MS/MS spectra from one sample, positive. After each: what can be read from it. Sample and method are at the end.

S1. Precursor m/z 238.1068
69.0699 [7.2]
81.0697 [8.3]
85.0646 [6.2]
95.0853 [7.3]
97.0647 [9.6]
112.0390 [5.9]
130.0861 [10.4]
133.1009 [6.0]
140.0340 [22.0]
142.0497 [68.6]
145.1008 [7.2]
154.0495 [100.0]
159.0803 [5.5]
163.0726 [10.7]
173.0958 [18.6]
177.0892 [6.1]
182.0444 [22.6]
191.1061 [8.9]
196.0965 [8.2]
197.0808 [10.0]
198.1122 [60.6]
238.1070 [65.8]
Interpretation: Composition C12H16NO4+; not identified further. (p = 0.97). Retention 3.4 min.
Peak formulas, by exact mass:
- 238.1070 = precursor
- 197.0808 = C10H13O4+ (C2H3N lost)
- 196.0965 = C10H14NO3+ (C2H2O lost)
- 182.0444 = C8H8NO4+ (C4H8 lost)
- 159.0803 = C11H11O+ (CH5NO3 lost)
- 154.0495 = C7H8NO3+ (C5H8O lost)
- 145.1008 = C11H13+ (CH3NO4 lost)
- 142.0497 = C6H8NO3+ (C6H8O lost)
- 140.0340 = C6H6NO3+ (C6H10O lost)
- 133.1009 = C10H13+ (C2H3NO4 lost)
- 130.0861 = C6H12NO2+ (C6H4O2 lost)
- 112.0390 = C5H6NO2+ (C7H10O2 lost)
- 97.0647 = C6H9O+ (C6H7NO3 lost)
- 95.0853 = C7H11+ (C5H5NO4 lost)
- 85.0646 = C5H9O+ (C7H7NO3 lost)
- 81.0697 = C6H9+ (C6H7NO4 lost)
- 69.0699 = C5H9+ (C7H7NO4 lost)

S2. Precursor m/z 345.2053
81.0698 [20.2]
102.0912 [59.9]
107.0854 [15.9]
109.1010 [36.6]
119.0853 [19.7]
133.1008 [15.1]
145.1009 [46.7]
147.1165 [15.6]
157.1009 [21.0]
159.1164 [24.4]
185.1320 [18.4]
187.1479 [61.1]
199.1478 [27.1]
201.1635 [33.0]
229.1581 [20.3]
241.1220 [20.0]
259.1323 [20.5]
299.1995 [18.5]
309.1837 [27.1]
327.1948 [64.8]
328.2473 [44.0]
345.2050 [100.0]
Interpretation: Composition C21H29O4+; not identified further. (p = 1.00). Retention 3.4 min.
Peak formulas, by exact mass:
- 345.2050 = precursor
- 327.1948 = C21H27O3+ (H2O lost)
- 309.1837 = C21H25O2+ (2 H2O lost)
- 299.1995 = C20H27O2+ (CH2O2 lost)
- 259.1323 = C16H19O3+ (C5H10O lost)
- 241.1220 = C16H17O2+ (C5H12O2 lost)
- 229.1581 = C16H21O+ (C5H8O3 lost)
- 201.1635 = C15H21+ (C6H8O4 lost)
- 199.1478 = C15H19+ (C6H10O4 lost)
- 187.1479 = C14H19+ (C7H10O4 lost)
- 185.1320 = C14H17+ (C7H12O4 lost)
- 159.1164 = C12H15+ (C9H14O4 lost)
- 157.1009 = C12H13+ (C9H16O4 lost)
- 147.1165 = C11H15+ (C10H14O4 lost)
- 145.1009 = C11H13+
- 133.1008 = C10H13+
- 119.0853 = C9H11+
- 109.1010 = C8H13+
- 107.0854 = C8H11+
- 81.0698 = C6H9+

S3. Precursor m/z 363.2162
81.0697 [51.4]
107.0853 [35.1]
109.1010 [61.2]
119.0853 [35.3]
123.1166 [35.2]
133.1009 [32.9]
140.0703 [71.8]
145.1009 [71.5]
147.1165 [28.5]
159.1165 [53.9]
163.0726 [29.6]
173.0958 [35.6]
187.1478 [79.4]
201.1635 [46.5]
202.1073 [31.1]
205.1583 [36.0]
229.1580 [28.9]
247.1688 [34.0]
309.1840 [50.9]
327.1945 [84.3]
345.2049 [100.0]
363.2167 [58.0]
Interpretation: Composition C21H31O5+; not identified further. (p = 1.00). Retention 3.5 min.
Peak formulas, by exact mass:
- 363.2167 = precursor
- 345.2049 = C21H29O4+ (H2O lost)
- 327.1945 = C21H27O3+ (2 H2O lost)
- 309.1840 = C21H25O2+ (3 H2O lost)
- 247.1688 = C16H23O2+ (C5H8O3 lost)
- 229.1580 = C16H21O+ (C5H10O4 lost)
- 205.1583 = C14H21O+ (C7H10O4 lost)
- 201.1635 = C15H21+ (C6H10O5 lost)
- 187.1478 = C14H19+ (C7H12O5 lost)
- 173.0958 = C12H13O+ (C9H18O4 lost)
- 159.1165 = C12H15+
- 147.1165 = C11H15+
- 145.1009 = C11H13+
- 133.1009 = C10H13+
- 123.1166 = C9H15+
- 119.0853 = C9H11+
- 109.1010 = C8H13+
- 107.0853 = C8H11+
- 81.0697 = C6H9+

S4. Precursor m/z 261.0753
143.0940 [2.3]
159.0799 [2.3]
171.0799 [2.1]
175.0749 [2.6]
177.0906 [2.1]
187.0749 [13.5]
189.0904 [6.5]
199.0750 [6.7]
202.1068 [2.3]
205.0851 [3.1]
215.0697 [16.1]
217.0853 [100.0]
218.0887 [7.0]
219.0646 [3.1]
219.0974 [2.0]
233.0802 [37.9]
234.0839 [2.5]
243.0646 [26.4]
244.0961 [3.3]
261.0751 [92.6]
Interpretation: C14H13O5+; most likely C14H12O5 as [M+H]+. No structure assigned. (p = 0.90). Retention 3.5 min.
Peak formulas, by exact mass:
- 261.0751 = precursor
- 243.0646 = C14H11O4+ (H2O lost)
- 233.0802 = C13H13O4+ (CO lost)
- 217.0853 = C13H13O3+ (CO2 lost)
- 215.0697 = C13H11O3+ (CH2O2 lost)
- 199.0750 = C13H11O2+ (CH2O3 lost)
- 189.0904 = C12H13O2+ (C2O3 lost)
- 187.0749 = C12H11O2+ (C2H2O3 lost)
Candidates, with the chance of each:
- 1-deoxyrubralactone, COc1cc(O)c2c(=O)oc3c(c2c1)C(C)CC3=O as [M+H]+, p=19%
- Alternarienonic acid, COc1cc(O)c(C(=O)O)c(C2=C(C)CC(O)C2=O)c1 as [M+H-H2O]+, p=7%
- not listed, p=74%

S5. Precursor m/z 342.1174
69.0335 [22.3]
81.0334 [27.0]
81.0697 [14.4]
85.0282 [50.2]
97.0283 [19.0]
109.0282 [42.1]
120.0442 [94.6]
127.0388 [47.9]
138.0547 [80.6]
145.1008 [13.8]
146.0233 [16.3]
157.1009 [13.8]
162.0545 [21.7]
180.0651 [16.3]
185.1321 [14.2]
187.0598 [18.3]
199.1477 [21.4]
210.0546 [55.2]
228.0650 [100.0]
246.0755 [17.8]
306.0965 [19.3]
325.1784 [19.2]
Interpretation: Composition C15H20NO8+; not identified further. (p = 1.00). Retention 3.5 min.
Peak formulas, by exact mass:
- 306.0965 = C15H16NO6+ (2 H2O lost)
- 246.0755 = C13H12NO4+ (C2H8O4 lost)
- 228.0650 = C13H10NO3+ (C2H10O5 lost)
- 210.0546 = C13H8NO2+ (C2H12O6 lost)
- 187.0598 = C8H11O5+ (C7H9NO3 lost)
- 180.0651 = C9H10NO3+ (C6H10O5 lost)
- 162.0545 = C9H8NO2+ (C6H12O6 lost)
- 157.1009 = C12H13+ (C3H7NO8 lost)
- 145.1008 = C11H13+ (C4H7NO8 lost)
- 138.0547 = C7H8NO2+
- 127.0388 = C6H7O3+
- 120.0442 = C7H6NO+
- 109.0282 = C6H5O2+
- 97.0283 = C5H5O2+
- 85.0282 = C4H5O2+
- 81.0697 = C6H9+
- 81.0334 = C5H5O+
- 69.0335 = C4H5O+

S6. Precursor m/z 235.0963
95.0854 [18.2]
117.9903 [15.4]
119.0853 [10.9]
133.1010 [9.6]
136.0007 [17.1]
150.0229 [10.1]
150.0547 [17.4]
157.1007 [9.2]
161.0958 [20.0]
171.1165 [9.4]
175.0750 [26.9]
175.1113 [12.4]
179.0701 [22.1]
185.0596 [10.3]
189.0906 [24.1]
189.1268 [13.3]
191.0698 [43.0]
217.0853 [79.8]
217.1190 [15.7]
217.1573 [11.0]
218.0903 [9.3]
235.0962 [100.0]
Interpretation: C13H15O4+; most likely C13H14O4 as [M+H]+. No structure assigned. (p = 0.77). Retention 3.5 min.
Peak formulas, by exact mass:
- 235.0962 = precursor
- 217.0853 = C13H13O3+ (H2O lost)
- 191.0698 = C11H11O3+ (C2H4O lost)
- 189.0906 = C12H13O2+ (CH2O2 lost)
- 185.0596 = C12H9O2+ (CH6O2 lost)
- 179.0701 = C10H11O3+ (C3H4O lost)
- 175.0750 = C11H11O2+ (C2H4O2 lost)
- 161.0958 = C11H13O+ (C2H2O3 lost)
- 157.1007 = C12H13+ (CH2O4 lost)
- 133.1010 = C10H13+ (C3H2O4 lost)
- 119.0853 = C9H11+ (C4H4O4 lost)
- 95.0854 = C7H11+ (C6H4O4 lost)

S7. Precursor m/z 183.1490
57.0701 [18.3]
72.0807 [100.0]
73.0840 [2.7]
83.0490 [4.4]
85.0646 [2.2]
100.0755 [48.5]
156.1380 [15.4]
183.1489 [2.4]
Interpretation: Composition C10H19N2O+; not identified further. (p = 1.00). Retention 3.5 min.
Peak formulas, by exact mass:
- 183.1489 = precursor
- 156.1380 = C9H18NO+ (HCN lost)
- 100.0755 = C5H10NO+ (C5H9N lost)
- 83.0490 = C5H7O+ (C5H12N2 lost)
- 72.0807 = C4H10N+ (C6H9NO lost)
- 57.0701 = C4H9+ (C6H10N2O lost)

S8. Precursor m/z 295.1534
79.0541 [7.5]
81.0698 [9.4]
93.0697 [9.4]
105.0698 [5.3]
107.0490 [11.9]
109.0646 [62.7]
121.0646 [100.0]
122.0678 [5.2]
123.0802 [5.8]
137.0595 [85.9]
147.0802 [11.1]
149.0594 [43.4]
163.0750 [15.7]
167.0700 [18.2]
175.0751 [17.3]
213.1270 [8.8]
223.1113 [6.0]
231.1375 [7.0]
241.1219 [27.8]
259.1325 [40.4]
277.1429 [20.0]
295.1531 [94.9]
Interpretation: C16H23O5+; most likely C16H22O5 as [M+H]+. No structure assigned. (p = 0.95). Retention 3.6 min.
Peak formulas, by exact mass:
- 295.1531 = precursor
- 277.1429 = C16H21O4+ (H2O lost)
- 259.1325 = C16H19O3+ (2 H2O lost)
- 241.1219 = C16H17O2+ (3 H2O lost)
- 231.1375 = C15H19O2+ (CH2O2 + H2O lost)
- 223.1113 = C16H15O+ (H8O4 lost)
- 213.1270 = C15H17O+ (CH6O4 lost)
- 175.0751 = C11H11O2+ (C5H12O3 lost)
- 167.0700 = C9H11O3+ (C7H12O2 lost)
- 163.0750 = C10H11O2+ (C6H12O3 lost)
- 149.0594 = C9H9O2+ (C7H14O3 lost)
- 147.0802 = C10H11O+ (C6H12O4 lost)
- 137.0595 = C8H9O2+ (C8H14O3 lost)
- 123.0802 = C8H11O+ (C8H12O4 lost)
- 121.0646 = C8H9O+ (C8H14O4 lost)
- 109.0646 = C7H9O+ (C9H14O4 lost)
- 107.0490 = C7H7O+ (C9H16O4 lost)
- 105.0698 = C8H9+ (C8H14O5 lost)
- 93.0697 = C7H9+
- 81.0698 = C6H9+
- 79.0541 = C6H7+

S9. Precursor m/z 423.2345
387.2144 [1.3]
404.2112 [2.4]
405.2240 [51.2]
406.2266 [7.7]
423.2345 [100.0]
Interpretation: C21H36NaO7+; most likely C21H36O7 as [M+Na]+. No structure assigned. (p = 0.99). Retention 3.6 min.
Peak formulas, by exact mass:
- 423.2345 = precursor
- 405.2240 = C21H34NaO6+ (H2O lost)

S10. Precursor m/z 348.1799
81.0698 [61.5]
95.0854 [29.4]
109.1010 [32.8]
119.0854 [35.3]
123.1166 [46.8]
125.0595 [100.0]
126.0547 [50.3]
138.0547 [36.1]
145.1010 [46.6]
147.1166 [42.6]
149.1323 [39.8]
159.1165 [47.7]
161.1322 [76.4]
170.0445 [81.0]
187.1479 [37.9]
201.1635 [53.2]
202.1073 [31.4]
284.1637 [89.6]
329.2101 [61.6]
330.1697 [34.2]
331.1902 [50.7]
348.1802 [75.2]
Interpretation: C19H26NO5+; most likely C19H25NO5 as [M+H]+. No structure assigned. (p = 0.94). Retention 3.6 min.
Peak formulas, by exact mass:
- 348.1802 = precursor
- 330.1697 = C19H24NO4+ (H2O lost)
- 284.1637 = C18H22NO2+ (CH2O2 + H2O lost)
- 202.1073 = C9H16NO4+ (C10H10O lost)
- 201.1635 = C15H21+ (C4H5NO5 lost)
- 187.1479 = C14H19+ (C5H7NO5 lost)
- 170.0445 = C7H8NO4+ (C12H18O lost)
- 161.1322 = C12H17+ (C7H9NO5 lost)
- 159.1165 = C12H15+ (C7H11NO5 lost)
- 149.1323 = C11H17+ (C8H9NO5 lost)
- 147.1166 = C11H15+
- 145.1010 = C11H13+
- 138.0547 = C7H8NO2+
- 126.0547 = C6H8NO2+
- 125.0595 = C7H9O2+
- 123.1166 = C9H15+
- 119.0854 = C9H11+
- 109.1010 = C8H13+
- 95.0854 = C7H11+
- 81.0698 = C6H9+
Candidates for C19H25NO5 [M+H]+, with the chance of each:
- Nigrosporapyrone B, CC1C=CC2C(O)CCCC2C1c1cc(NCCO)c(C=O)c(=O)o1, p=8%
- Nigrosporapyrone C, CC1C=CC2CC(O)CCC2C1c1cc(NCCO)c(C=O)c(=O)o1, p=3%
- not listed, p=89%

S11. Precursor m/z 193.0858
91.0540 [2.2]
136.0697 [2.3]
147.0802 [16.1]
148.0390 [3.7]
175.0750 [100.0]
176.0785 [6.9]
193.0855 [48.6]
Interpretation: Composition C11H13O3+; not identified further. (p = 1.00). Retention 3.6 min.
Peak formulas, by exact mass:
- 193.0855 = precursor
- 175.0750 = C11H11O2+ (H2O lost)
- 147.0802 = C10H11O+ (CH2O2 lost)

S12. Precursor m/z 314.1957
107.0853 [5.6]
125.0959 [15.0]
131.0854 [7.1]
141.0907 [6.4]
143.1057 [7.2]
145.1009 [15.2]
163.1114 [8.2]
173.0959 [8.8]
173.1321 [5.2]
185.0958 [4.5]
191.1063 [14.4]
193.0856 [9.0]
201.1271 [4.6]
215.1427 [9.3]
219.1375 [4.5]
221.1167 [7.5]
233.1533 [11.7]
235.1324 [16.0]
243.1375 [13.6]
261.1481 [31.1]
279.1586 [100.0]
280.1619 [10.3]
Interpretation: C16H28NO5+; most likely C16H24O5 as [M+NH4]+. No structure assigned. (p = 0.99). Retention 3.6 min.
Peak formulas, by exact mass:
- 279.1586 = C16H23O4+ (H2O + NH3 lost)
- 261.1481 = C16H21O3+ (2 H2O + NH3 lost)
- 243.1375 = C16H19O2+ (H9NO3 lost)
- 235.1324 = C14H19O3+ (C2H9NO2 lost)
- 233.1533 = C15H21O2+ (CH7NO3 lost)
- 221.1167 = C13H17O3+ (C3H11NO2 lost)
- 219.1375 = C14H19O2+ (C2H9NO3 lost)
- 215.1427 = C15H19O+ (CH9NO4 lost)
- 201.1271 = C14H17O+ (C2H11NO4 lost)
- 185.0958 = C13H13O+ (C3H15NO4 lost)
- 173.1321 = C13H17+ (C3H11NO5 lost)
- 163.1114 = C11H15O+ (C5H13NO4 lost)
- 145.1009 = C11H13+ (C5H15NO5 lost)
- 143.1057 = C8H15O2+ (C8H13NO3 lost)
- 141.0907 = C8H13O2+ (C8H15NO3 lost)
- 131.0854 = C10H11+ (C6H17NO5 lost)
- 125.0959 = C8H13O+ (C8H15NO4 lost)
- 107.0853 = C8H11+

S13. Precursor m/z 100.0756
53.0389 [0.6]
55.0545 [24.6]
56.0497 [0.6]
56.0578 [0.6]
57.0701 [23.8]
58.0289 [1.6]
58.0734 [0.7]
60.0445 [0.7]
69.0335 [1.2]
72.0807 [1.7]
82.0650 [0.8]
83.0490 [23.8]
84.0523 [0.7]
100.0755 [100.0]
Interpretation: Composition C5H10NO+; not identified further. (p = 1.00) Co-elutes with S7, which gives this ion as a fragment: possibly formed in the source. Retention 3.6 min.
Peak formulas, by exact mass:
- 100.0755 = precursor
- 83.0490 = C5H7O+ (NH3 lost)
- 72.0807 = C4H10N+ (CO lost)
- 69.0335 = C4H5O+ (CH5N lost)
- 58.0289 = C2H4NO+ (C3H6 lost)
- 57.0701 = C4H9+ (HNCO lost)
- 55.0545 = C4H7+ (CH3NO lost)

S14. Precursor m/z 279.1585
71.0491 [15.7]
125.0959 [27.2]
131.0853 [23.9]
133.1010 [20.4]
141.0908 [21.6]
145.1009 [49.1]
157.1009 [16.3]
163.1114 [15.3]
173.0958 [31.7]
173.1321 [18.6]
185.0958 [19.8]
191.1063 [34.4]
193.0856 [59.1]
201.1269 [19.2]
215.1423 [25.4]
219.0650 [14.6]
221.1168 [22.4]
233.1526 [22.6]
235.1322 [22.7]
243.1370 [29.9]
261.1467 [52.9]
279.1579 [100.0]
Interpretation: Composition C16H23O4+; not identified further. (p = 1.00) Possibly an in-source product of S12. Retention 3.6 min.
Peak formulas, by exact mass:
- 279.1579 = precursor
- 243.1370 = C16H19O2+ (2 H2O lost)
- 235.1322 = C14H19O3+ (C2H4O lost)
- 233.1526 = C15H21O2+ (CH2O2 lost)
- 221.1168 = C13H17O3+ (C3H6O lost)
- 215.1423 = C15H19O+ (CH2O2 + H2O lost)
- 201.1269 = C14H17O+ (C2H6O3 lost)
- 193.0856 = C11H13O3+ (C5H10O lost)
- 191.1063 = C12H15O2+ (C4H8O2 lost)
- 185.0958 = C13H13O+ (C3H10O3 lost)
- 173.1321 = C13H17+ (C3H6O4 lost)
- 173.0958 = C12H13O+ (C4H10O3 lost)
- 163.1114 = C11H15O+ (C5H8O3 lost)
- 157.1009 = C12H13+ (C4H10O4 lost)
- 145.1009 = C11H13+ (C5H10O4 lost)
- 141.0908 = C8H13O2+ (C8H10O2 lost)
- 133.1010 = C10H13+ (C6H10O4 lost)
- 131.0853 = C10H11+ (C6H12O4 lost)
- 125.0959 = C8H13O+ (C8H10O3 lost)
- 71.0491 = C4H7O+

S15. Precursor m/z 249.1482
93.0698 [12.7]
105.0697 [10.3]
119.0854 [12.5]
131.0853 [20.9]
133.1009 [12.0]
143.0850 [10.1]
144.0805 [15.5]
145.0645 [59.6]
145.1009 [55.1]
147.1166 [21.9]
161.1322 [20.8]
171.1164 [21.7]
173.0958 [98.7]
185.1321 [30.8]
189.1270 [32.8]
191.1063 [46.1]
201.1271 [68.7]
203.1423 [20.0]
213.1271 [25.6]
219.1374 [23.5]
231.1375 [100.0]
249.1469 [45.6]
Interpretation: Composition C15H21O3+; not identified further. (p = 1.00). Retention 3.6 min.
Peak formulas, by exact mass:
- 249.1469 = precursor
- 231.1375 = C15H19O2+ (H2O lost)
- 219.1374 = C14H19O2+ (CH2O lost)
- 213.1271 = C15H17O+ (2 H2O lost)
- 203.1423 = C14H19O+ (CH2O2 lost)
- 201.1271 = C14H17O+ (CH4O2 lost)
- 191.1063 = C12H15O2+ (C3H6O lost)
- 189.1270 = C13H17O+ (C2H4O2 lost)
- 185.1321 = C14H17+ (CH2O2 + H2O lost)
- 173.0958 = C12H13O+ (C3H8O2 lost)
- 171.1164 = C13H15+ (C2H6O3 lost)
- 161.1322 = C12H17+ (C3H4O3 lost)
- 147.1166 = C11H15+ (C4H6O3 lost)
- 145.1009 = C11H13+ (C4H8O3 lost)
- 145.0645 = C10H9O+ (C5H12O2 lost)
- 143.0850 = C11H11+ (C4H10O3 lost)
- 133.1009 = C10H13+ (C5H8O3 lost)
- 131.0853 = C10H11+ (C5H10O3 lost)
- 119.0854 = C9H11+ (C6H10O3 lost)
- 105.0697 = C8H9+ (C7H12O3 lost)
- 93.0698 = C7H9+ (C8H12O3 lost)

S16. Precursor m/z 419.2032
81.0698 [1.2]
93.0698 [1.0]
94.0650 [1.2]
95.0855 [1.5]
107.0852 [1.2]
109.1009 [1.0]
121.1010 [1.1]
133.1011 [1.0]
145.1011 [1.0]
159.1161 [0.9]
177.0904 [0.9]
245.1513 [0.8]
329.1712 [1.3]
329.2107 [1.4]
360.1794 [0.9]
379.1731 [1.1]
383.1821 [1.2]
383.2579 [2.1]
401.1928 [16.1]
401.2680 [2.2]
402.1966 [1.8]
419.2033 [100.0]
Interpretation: C21H32NaO7+; most likely C21H32O7 as [M+Na]+. No structure assigned. (p = 0.98). Retention 3.6 min.
Peak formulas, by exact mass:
- 419.2033 = precursor
- 401.1928 = C21H30NaO6+ (H2O lost)
- 379.1731 = C18H28NaO7+ (C3H4 lost)
- 329.1712 = C18H26NaO4+ (C3H6O3 lost)
- 245.1513 = C14H22NaO2+ (C7H10O5 lost)
- 177.0904 = C11H13O2+
- 159.1161 = C12H15+
- 145.1011 = C11H13+
- 133.1011 = C10H13+
- 109.1009 = C8H13+
- 107.0852 = C8H11+
- 95.0855 = C7H11+
- 93.0698 = C7H9+
- 81.0698 = C6H9+
Candidates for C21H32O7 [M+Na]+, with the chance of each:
- CC(=CC1CC2(C)OC3=C(CC2O1)C(=O)C(O)CC3O)CCC(O)C(C)(C)O, p=5%
- CC1=C2C(O)C(=O)C3(C)C(O)CC4OCC4(O)C3C(C)C(O)(CC1O)C2(C)C, p=5%
- not listed, p=90%

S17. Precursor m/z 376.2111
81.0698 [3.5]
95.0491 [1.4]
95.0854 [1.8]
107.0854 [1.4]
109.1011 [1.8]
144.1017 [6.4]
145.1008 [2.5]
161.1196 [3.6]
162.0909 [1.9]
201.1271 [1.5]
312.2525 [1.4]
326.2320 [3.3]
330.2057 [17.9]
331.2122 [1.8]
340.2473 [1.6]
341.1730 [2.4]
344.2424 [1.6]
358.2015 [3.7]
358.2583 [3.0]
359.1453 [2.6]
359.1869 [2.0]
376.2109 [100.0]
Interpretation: Composition C21H30NO5+; not identified further. (p = 0.99). Retention 3.6 min.
Peak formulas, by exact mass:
- 376.2109 = precursor
- 358.2015 = C21H28NO4+ (H2O lost)
- 341.1730 = C21H25O4+ (H2O + NH3 lost)
- 330.2057 = C20H28NO3+ (CH2O2 lost)
- 201.1271 = C14H17O+ (C7H13NO4 lost)
- 162.0909 = C10H12NO+
- 161.1196 = C11H15N+•
- 145.1008 = C11H13+
- 144.1017 = C7H14NO2+
- 109.1011 = C8H13+
- 107.0854 = C8H11+
- 95.0854 = C7H11+
- 95.0491 = C6H7O+
- 81.0698 = C6H9+

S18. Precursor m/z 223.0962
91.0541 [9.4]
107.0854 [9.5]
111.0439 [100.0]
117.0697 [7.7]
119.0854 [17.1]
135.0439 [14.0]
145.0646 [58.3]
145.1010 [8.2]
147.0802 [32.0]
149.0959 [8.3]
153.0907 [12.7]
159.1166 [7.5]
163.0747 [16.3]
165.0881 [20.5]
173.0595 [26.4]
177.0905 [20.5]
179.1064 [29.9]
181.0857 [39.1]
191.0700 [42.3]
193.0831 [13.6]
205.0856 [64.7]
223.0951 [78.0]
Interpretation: Composition C12H15O4+; not identified further. (p = 1.00). Retention 3.6 min.
Peak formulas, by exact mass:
- 223.0951 = precursor
- 205.0856 = C12H13O3+ (H2O lost)
- 191.0700 = C11H11O3+ (CH4O lost)
- 181.0857 = C10H13O3+ (C2H2O lost)
- 179.1064 = C11H15O2+ (CO2 lost)
- 177.0905 = C11H13O2+ (CH2O2 lost)
- 173.0595 = C11H9O2+ (CH6O2 lost)
- 163.0747 = C10H11O2+ (C2H4O2 lost)
- 153.0907 = C9H13O2+ (C3H2O2 lost)
- 149.0959 = C10H13O+ (C2H2O3 lost)
- 147.0802 = C10H11O+ (C2H4O3 lost)
- 145.1010 = C11H13+ (CH2O4 lost)
- 145.0646 = C10H9O+ (C2H6O3 lost)
- 135.0439 = C8H7O2+ (C4H8O2 lost)
- 119.0854 = C9H11+ (C3H4O4 lost)
- 117.0697 = C9H9+ (C3H6O4 lost)
- 111.0439 = C6H7O2+ (C6H8O2 lost)
- 107.0854 = C8H11+ (C4H4O4 lost)
- 91.0541 = C7H7+ (C5H8O4 lost)

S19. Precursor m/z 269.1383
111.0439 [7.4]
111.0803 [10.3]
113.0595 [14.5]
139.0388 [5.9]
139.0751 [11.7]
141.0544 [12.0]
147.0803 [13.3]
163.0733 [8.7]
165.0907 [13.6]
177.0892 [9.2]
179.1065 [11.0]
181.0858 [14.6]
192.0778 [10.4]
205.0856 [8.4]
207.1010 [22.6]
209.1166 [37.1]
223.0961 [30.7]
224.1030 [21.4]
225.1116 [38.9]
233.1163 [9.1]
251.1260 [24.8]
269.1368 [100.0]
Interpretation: C14H21O5+; most likely C14H20O5 as [M+H]+. No structure assigned. (p = 0.97). Retention 3.6 min.
Peak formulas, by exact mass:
- 269.1368 = precursor
- 233.1163 = C14H17O3+ (2 H2O lost)
- 225.1116 = C12H17O4+ (C2H4O lost)
- 224.1030 = C12H16O4+•
- 223.0961 = C12H15O4+ (C2H6O lost)
- 209.1166 = C12H17O3+ (C2H4O2 lost)
- 207.1010 = C12H15O3+ (C2H6O2 lost)
- 205.0856 = C12H13O3+ (C2H8O2 lost)
- 192.0778 = C11H12O3+•
- 181.0858 = C10H13O3+ (C4H8O2 lost)
- 179.1065 = C11H15O2+ (C3H6O3 lost)
- 165.0907 = C10H13O2+ (C4H8O3 lost)
- 147.0803 = C10H11O+ (C4H10O4 lost)
- 141.0544 = C7H9O3+ (C7H12O2 lost)
- 139.0751 = C8H11O2+ (C6H10O3 lost)
- 139.0388 = C7H7O3+ (C7H14O2 lost)
- 113.0595 = C6H9O2+ (C8H12O3 lost)
- 111.0803 = C7H11O+ (C7H10O4 lost)
- 111.0439 = C6H7O2+ (C8H14O3 lost)
Candidates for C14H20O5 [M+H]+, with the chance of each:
- COc1cc(C(C)=CC(C)(O)C(C)O)oc(=O)c1C, p=13%
- not listed, p=87%

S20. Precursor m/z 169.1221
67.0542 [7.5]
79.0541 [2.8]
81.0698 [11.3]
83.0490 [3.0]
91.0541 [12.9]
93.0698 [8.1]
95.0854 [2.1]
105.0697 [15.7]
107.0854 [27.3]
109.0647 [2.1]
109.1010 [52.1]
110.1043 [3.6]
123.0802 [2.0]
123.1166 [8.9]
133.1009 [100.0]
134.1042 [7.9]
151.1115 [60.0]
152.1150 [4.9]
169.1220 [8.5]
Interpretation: Composition C10H17O2+; not identified further. Class: Lactones. (p = 1.00). Retention 3.6 min.
Peak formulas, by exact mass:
- 169.1220 = precursor
- 151.1115 = C10H15O+ (H2O lost)
- 133.1009 = C10H13+ (2 H2O lost)
- 123.1166 = C9H15+ (CH2O2 lost)
- 109.1010 = C8H13+ (C2H4O2 lost)
- 107.0854 = C8H11+ (C2H6O2 lost)
- 105.0697 = C8H9+ (C2H8O2 lost)
- 93.0698 = C7H9+ (C3H8O2 lost)
- 91.0541 = C7H7+ (C3H10O2 lost)
- 81.0698 = C6H9+ (C4H8O2 lost)
- 67.0542 = C5H7+ (C5H10O2 lost)

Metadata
Source: Alternaria
Acquired on: Q Exactive
Study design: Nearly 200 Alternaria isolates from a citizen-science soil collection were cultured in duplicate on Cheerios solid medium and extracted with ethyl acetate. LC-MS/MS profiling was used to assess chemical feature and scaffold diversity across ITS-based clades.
Time: 3 weeks
Method: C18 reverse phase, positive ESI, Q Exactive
Extract: ethyl acetate
Material: fungal culture extract
Project: Chemical and Genetic Fungal Diversity
Tags: LCMS, ALTERNARIA
